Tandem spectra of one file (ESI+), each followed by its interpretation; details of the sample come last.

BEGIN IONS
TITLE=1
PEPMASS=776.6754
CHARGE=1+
81.0704 21 C6H9+
83.0861 9 C6H11+
85.1015 5 C6H13+
93.0703 6 C7H9+
95.0858 25 C7H11+
97.1016 7 C7H13+
109.1013 12 C8H13+
121.1010 9 C9H13+
123.1167 11 C9H15+
135.1167 8 C10H15+
141.1273 9 C9H17O+
149.1321 9 C11H17+
184.0731 5
263.2371 12 C18H31O+
337.2726 5
477.3941 42 C30H53O4+
479.4090 100 C30H55O4+
491.4087 26 C31H55O4+
503.4089 11 C32H55O4+
505.4249 31 C32H57O4+
519.4382 7
533.4541 8
545.4587 6 C35H61O4+
559.4720 8 C36H63O4+
573.4871 27 C37H65O4+
575.5027 16 C37H67O4+
587.5024 21 C38H67O4+
601.5185 39 C39H69O4+
END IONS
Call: triacylglycerol; TG 45:3; C48H86O6; [M+NH4]+. Retention 14.8 min. Collision energy 25.

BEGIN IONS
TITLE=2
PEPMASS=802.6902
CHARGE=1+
81.0703 13 C6H9+
83.0859 4 C6H11+
95.0858 17 C7H11+
109.1012 10 C8H13+
121.1012 4 C9H13+
123.1166 6 C9H15+
169.1583 9 C11H21O+
184.0730 8
263.2364 10 C18H31O+
505.4239 100 C32H57O4+
599.5023 47 C39H67O4+
END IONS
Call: [M+NH4]+ of TG 47:4, C50H88O6 (rule-based lipid annotation). Sum composition; the individual chains are not resolved. Retention 14.9 min. Collision energy 25.

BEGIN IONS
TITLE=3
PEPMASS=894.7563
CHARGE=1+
79.0544 13 C6H7+
81.0703 46 C6H9+
83.0859 17 C6H11+
93.0701 18 C7H9+
95.0859 43 C7H11+
107.0855 15 C8H11+
109.1012 24 C8H13+
121.1013 15 C9H13+
123.1172 17 C9H15+
135.1170 16 C10H15+
301.2220 29
319.2236 59
320.2260 26
337.2732 14 C21H37O3+
575.5024 13 C37H67O4+
576.5035 16
577.5120 17
578.5238 15
579.5296 18
597.4859 18
599.5005 49
600.5061 100
602.5231 13
603.5233 19 C38H69NO4+•
613.4823 20 C39H65O5+
614.4824 46
637.4797 24
638.4844 62
END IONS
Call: [M+NH4]+ of TG 54:7, C57H96O6 (rule-based lipid annotation). Retention 14.9 min. Collision energy 25.

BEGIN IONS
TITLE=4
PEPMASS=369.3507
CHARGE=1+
81.0704 9 C6H9+
83.0858 5 C6H11+
95.0859 11 C7H11+
97.1016 5 C7H13+
107.0855 4 C8H11+
109.1012 13 C8H13+
111.1169 5 C8H15+
121.1011 7 C9H13+
123.1167 6 C9H15+
133.1008 4 C10H13+
135.1167 17 C10H15+
147.1166 22 C11H15+
149.1321 11 C11H17+
151.1479 4 C11H19+
161.1323 25 C12H17+
163.1478 5 C12H19+
175.1478 11 C13H19+
189.1632 8 C14H21+
201.1635 5 C15H21+
203.1793 7 C15H23+
215.1789 8 C16H23+
229.1934 4
233.2255 5
243.2098 8
257.2268 5 C19H29+
259.2412 5
287.2738 5 C21H35+ loss of C6H10
369.3507 100 precursor
END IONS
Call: Ion formula C27H45+; adduct and structure open. Likely class: Steroids and steroid derivatives. Retention 15.0 min. Collision energy 25.

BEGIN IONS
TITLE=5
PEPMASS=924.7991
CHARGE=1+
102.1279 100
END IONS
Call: Ion formula C59H106NO6+; adduct and structure open. Likely class: Glycerolipids. Retention 15.0 min. Collision energy 25.

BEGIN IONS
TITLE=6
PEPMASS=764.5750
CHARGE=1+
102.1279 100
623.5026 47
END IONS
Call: No annotation. Retention 15.0 min. Collision energy 25.

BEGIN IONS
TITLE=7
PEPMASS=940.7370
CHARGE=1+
79.0547 17 C6H7+
81.0703 25 C6H9+
91.0546 23 C7H7+
93.0702 19 C7H9+
95.0858 25 C7H11+
105.0700 16 C8H9+
107.0857 13 C8H11+
109.1013 13 C8H13+
117.0699 15 C9H9+
119.0855 19 C9H11+
121.1013 12 C9H13+
129.0697 9 C10H9+
131.0854 20 C10H11+
133.1010 12 C10H13+
143.0852 9 C11H11+
145.1009 14 C11H13+
147.1167 8 C11H15+
157.1007 8 C12H13+
159.1165 10 C12H15+
161.1324 8 C12H17+
171.1166 10 C13H15+
201.1630 9
211.2053 8 C14H27O+
285.2423 12 C17H33O3+
293.2249 9
595.4712 100 C39H63O4+
597.4862 11 C39H65O4+
695.5038 13 C47H67O4+
END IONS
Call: [M+NH4]+ of TG 58:12, C61H94O6 (rule-based lipid annotation). Retention 15.0 min. Collision energy 25.

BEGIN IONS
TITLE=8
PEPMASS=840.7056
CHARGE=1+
79.0547 12 C6H7+
81.0703 43 C6H9+
83.0860 11 C6H11+
93.0702 19 C7H9+
95.0859 40 C7H11+
107.0857 14 C8H11+
109.1014 24 C8H13+
119.0855 16 C9H11+
121.1012 22 C9H13+
123.1169 18 C9H15+
133.1010 16 C10H13+
135.1166 15 C10H15+
147.1165 11 C11H15+
161.1321 11 C12H17+
163.1478 11 C12H19+
203.1787 17
257.2107 17 C15H29O3+
263.2365 15 C18H31O+
269.2255 13
287.2363 12 C20H31O+
337.2731 27 C21H37O3+
519.4399 100 C33H59O4+
543.4398 55 C35H59O4+
547.4719 12 C35H63O4+
569.4550 25 C37H61O4+
573.4865 78 C37H65O4+
599.5037 19 C39H67O4+
623.5029 19 C41H67O4+
END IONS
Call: Lipid: TG 50:6 (C53H90O6, [M+NH4]+). Sum composition; the individual chains are not resolved. Retention 15.0 min. Collision energy 25.

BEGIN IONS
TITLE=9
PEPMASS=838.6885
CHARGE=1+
79.0547 16 C6H7+
81.0704 34 C6H9+
83.0861 20 C6H11+
91.0546 21 C7H7+
93.0703 19 C7H9+
95.0858 30 C7H11+
97.1015 17 C7H13+
105.0700 15 C8H9+
107.0858 15 C8H11+
109.1013 20 C8H13+
117.0699 14 C9H9+
119.0856 21 C9H11+
121.1012 16 C9H13+
131.0854 19 C10H11+
133.1009 15 C10H13+
145.1010 12 C11H13+
159.1168 12 C12H15+
181.1583 18 C12H21O+
184.0730 16
201.1641 11 C15H21+
239.2363 12 C16H31O+
313.2733 30 C19H37O3+
493.4245 100 C31H57O4+
565.4223 42
571.4681 11
573.4866 24 C37H65O4+
575.5027 51 C37H67O4+
623.5013 48
END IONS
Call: Lipid: TG 50:7 (C53H88O6, [M+NH4]+). Retention 15.1 min. Collision energy 25.

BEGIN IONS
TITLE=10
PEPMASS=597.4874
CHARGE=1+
79.0547 12 C6H7+
81.0703 31 C6H9+
83.0860 6 C6H11+
91.0546 7 C7H7+
93.0702 21 C7H9+
95.0858 28 C7H11+
97.1015 4 C7H13+
105.0701 7 C8H9+
107.0857 14 C8H11+
109.1013 15 C8H13+
119.0856 7 C9H11+
121.1012 19 C9H13+
123.1168 9 C9H15+
131.0855 3 C10H11+
133.1011 8 C10H13+
135.1166 11 C10H15+
137.1322 4 C10H17+
145.1008 3 C11H13+
147.1166 6 C11H15+
149.1323 7 C11H17+
161.1321 7 C12H17+
163.1479 6 C12H19+
173.1325 3 C13H17+
175.1478 5 C13H19+
261.2205 5
263.2364 7 C18H31O+
337.2729 8 C21H37O3+
597.4866 100 precursor
END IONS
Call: Ion formula C39H65O4+; adduct and structure open. Likely class: Glycerolipids. Retention 15.1 min. Collision energy 25.

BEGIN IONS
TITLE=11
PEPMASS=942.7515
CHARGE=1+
79.0547 14 C6H7+
81.0703 31 C6H9+
91.0546 16 C7H7+
93.0702 21 C7H9+
95.0858 28 C7H11+
105.0700 11 C8H9+
107.0857 16 C8H11+
109.1013 15 C8H13+
117.0698 8 C9H9+
119.0855 13 C9H11+
121.1011 20 C9H13+
123.1167 11 C9H15+
131.0853 13 C10H11+
133.1011 15 C10H13+
135.1166 14 C10H15+
145.1005 9 C11H13+
147.1166 9 C11H15+
149.1324 8 C11H17+
159.1167 9 C12H15+
161.1320 10 C12H17+
163.1476 8 C12H19+
175.1478 7 C13H19+
261.2212 7 C18H29O+
263.2361 7
337.2726 14
597.4869 100 C39H65O4+
645.4877 25 C43H65O4+
647.5026 33 C43H67O4+
END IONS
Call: Level 3: TG 58:11 | C61H96O6 | [M+NH4]+. Retention 15.1 min. Collision energy 25.

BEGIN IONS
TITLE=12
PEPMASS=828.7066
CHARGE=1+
79.0547 8 C6H7+
81.0704 26 C6H9+
83.0860 8 C6H11+
93.0703 12 C7H9+
95.0859 28 C7H11+
97.1015 8 C7H13+
107.0857 11 C8H11+
109.1013 17 C8H13+
121.1012 17 C9H13+
123.1169 14 C9H15+
133.1009 6 C10H13+
135.1167 11 C10H15+
161.1323 7 C12H17+
163.1478 12 C12H19+
177.1637 9 C13H21+
243.2103 8 C18H27+
261.2210 8 C18H29O+
263.2364 14 C18H31O+
271.2267 8 C16H31O3+
337.2729 18 C21H37O3+
531.4402 100 C34H59O4+
533.4557 60 C34H61O4+
559.4714 6 C36H63O4+
561.4878 6 C36H65O4+
569.4547 7
587.5028 9 C38H67O4+
597.4877 26 C39H65O4+
599.5029 77 C39H67O4+
END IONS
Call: [M+NH4]+ of TG 49:5, C52H90O6 (rule-based lipid annotation). Retention 15.2 min. Collision energy 25.

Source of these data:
Species: Mus musculus
Instrument: Thermo Q Exactive Plus Orbitrap
Sample metadata: material: liver; treatment: 24 h fasting, no NAC; method: positive mode, reversed phase C18; genotype: wild type; chromatography: Reversed phase; ACQUITY UPLC CSH C18 (100 x 2.1mm,1.7um)
Title: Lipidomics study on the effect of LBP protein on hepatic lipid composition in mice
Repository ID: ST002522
